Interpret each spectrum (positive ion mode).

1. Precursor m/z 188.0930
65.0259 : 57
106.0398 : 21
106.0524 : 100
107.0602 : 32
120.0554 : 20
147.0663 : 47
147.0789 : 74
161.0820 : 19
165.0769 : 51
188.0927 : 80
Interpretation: Ion formula C9H10N5+; adduct and structure open. Retention 754 s.
Peak formulas, by exact mass: 65.0259 C4H3N+•; 106.0398 C5H4N3+ loss of C4H6N2; 106.0524 C6H6N2+•; 107.0602 C6H7N2+ loss of C3H3N3; 120.0554 C6H6N3+ loss of C3H4N2; 147.0663 C7H7N4+ loss of C2H3N; 147.0789 C8H9N3+•; 161.0820 C8H9N4+ loss of HCN; 188.0927 C9H10N5+ precursor

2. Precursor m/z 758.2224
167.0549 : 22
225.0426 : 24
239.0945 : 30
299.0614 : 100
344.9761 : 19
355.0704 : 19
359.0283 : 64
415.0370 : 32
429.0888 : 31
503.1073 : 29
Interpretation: No annotation. Retention 759 s.

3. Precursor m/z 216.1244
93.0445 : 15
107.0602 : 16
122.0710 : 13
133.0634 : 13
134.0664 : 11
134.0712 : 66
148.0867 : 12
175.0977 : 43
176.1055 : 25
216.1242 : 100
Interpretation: Ion formula C11H14N5+; adduct and structure open. Retention 765 s.
Peak formulas, by exact mass: 93.0445 C5H5N2+ loss of C6H9N3; 107.0602 C6H7N2+ loss of C5H7N3; 122.0710 C6H8N3+ loss of C5H6N2; 133.0634 C7H7N3+•; 134.0712 C7H8N3+ loss of C4H6N2; 148.0867 C8H10N3+ loss of C3H4N2; 175.0977 C9H11N4+ loss of C2H3N; 176.1055 C9H12N4+•; 216.1242 C11H14N5+ precursor

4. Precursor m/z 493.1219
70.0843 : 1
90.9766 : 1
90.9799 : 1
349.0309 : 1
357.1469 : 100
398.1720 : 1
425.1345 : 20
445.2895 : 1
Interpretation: Not annotated. Retention 773 s.

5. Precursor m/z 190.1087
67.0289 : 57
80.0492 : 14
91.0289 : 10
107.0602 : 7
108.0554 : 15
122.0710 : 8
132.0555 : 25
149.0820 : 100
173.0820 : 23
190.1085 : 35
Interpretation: Ion formula C9H12N5+; adduct and structure open. Retention 781 s.
Peak formulas, by exact mass: 67.0289 C3H3N2+ loss of C6H9N3; 80.0492 C5H6N+ loss of C4H6N4; 91.0289 C5H3N2+ loss of C4H9N3; 107.0602 C6H7N2+ loss of C3H5N3; 108.0554 C5H6N3+ loss of C4H6N2; 122.0710 C6H8N3+ loss of C3H4N2; 132.0555 C7H6N3+ loss of C2H6N2; 149.0820 C7H9N4+ loss of C2H3N; 173.0820 C9H9N4+ loss of NH3; 190.1085 C9H12N5+ precursor

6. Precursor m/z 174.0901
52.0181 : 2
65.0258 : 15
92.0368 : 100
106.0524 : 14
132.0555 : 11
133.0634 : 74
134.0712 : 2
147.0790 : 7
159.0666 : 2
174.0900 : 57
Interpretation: No confident match or formula. Retention 787 s.

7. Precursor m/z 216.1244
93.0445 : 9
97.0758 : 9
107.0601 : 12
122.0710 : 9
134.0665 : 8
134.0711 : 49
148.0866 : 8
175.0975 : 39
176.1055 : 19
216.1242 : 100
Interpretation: Ion formula C11H14N5+; adduct and structure open. Retention 818 s.
Peak formulas, by exact mass: 93.0445 C5H5N2+ loss of C6H9N3; 97.0758 C5H9N2+ loss of C6H5N3; 107.0601 C6H7N2+ loss of C5H7N3; 122.0710 C6H8N3+ loss of C5H6N2; 134.0711 C7H8N3+ loss of C4H6N2; 148.0866 C8H10N3+ loss of C3H4N2; 175.0975 C9H11N4+ loss of C2H3N; 176.1055 C9H12N4+•; 216.1242 C11H14N5+ precursor

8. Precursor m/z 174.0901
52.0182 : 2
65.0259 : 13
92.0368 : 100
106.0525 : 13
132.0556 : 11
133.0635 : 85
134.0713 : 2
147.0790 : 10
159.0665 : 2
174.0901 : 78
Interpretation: No confident match or formula. Retention 821 s.

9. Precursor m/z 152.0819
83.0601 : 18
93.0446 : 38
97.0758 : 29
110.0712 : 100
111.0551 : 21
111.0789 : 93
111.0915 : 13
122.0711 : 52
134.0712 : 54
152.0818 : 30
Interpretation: Ion formula C7H10N3O+; adduct and structure open. Retention 826 s.
Peak formulas, by exact mass: 83.0601 C4H7N2+ loss of C3H3NO; 93.0446 C5H5N2+ loss of C2H5NO; 97.0758 C5H9N2+ loss of C2HNO; 110.0712 C5H8N3+ loss of C2H2O; 111.0551 C5H7N2O+ loss of C2H3N; 122.0711 C6H8N3+ loss of CH2O; 134.0712 C7H8N3+ loss of H2O; 152.0818 C7H10N3O+ precursor

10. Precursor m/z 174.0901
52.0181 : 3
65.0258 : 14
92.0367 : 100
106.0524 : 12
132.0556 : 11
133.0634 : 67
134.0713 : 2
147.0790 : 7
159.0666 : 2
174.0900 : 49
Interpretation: Not annotated. Retention 827 s.

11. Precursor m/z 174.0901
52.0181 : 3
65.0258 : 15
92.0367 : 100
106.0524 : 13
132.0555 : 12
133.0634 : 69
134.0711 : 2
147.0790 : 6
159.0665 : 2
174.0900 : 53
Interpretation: Unassigned. Retention 833 s.

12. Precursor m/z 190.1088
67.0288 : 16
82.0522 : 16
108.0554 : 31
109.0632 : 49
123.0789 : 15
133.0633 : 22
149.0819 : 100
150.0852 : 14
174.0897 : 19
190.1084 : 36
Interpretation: Ion formula C9H12N5+; adduct and structure open. Retention 836 s.
Peak formulas, by exact mass: 67.0288 C3H3N2+ loss of C6H9N3; 108.0554 C5H6N3+ loss of C4H6N2; 109.0632 C5H7N3+•; 123.0789 C6H9N3+•; 133.0633 C7H7N3+•; 149.0819 C7H9N4+ loss of C2H3N; 174.0897 C9H10N4+•; 190.1084 C9H12N5+ precursor

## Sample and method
Acquired on: Orbitrap Fusion Lumos
This injection: method: positive mode, MS2, Orbitrap Fusion Lumos; material: marine dissolved organic matter
Data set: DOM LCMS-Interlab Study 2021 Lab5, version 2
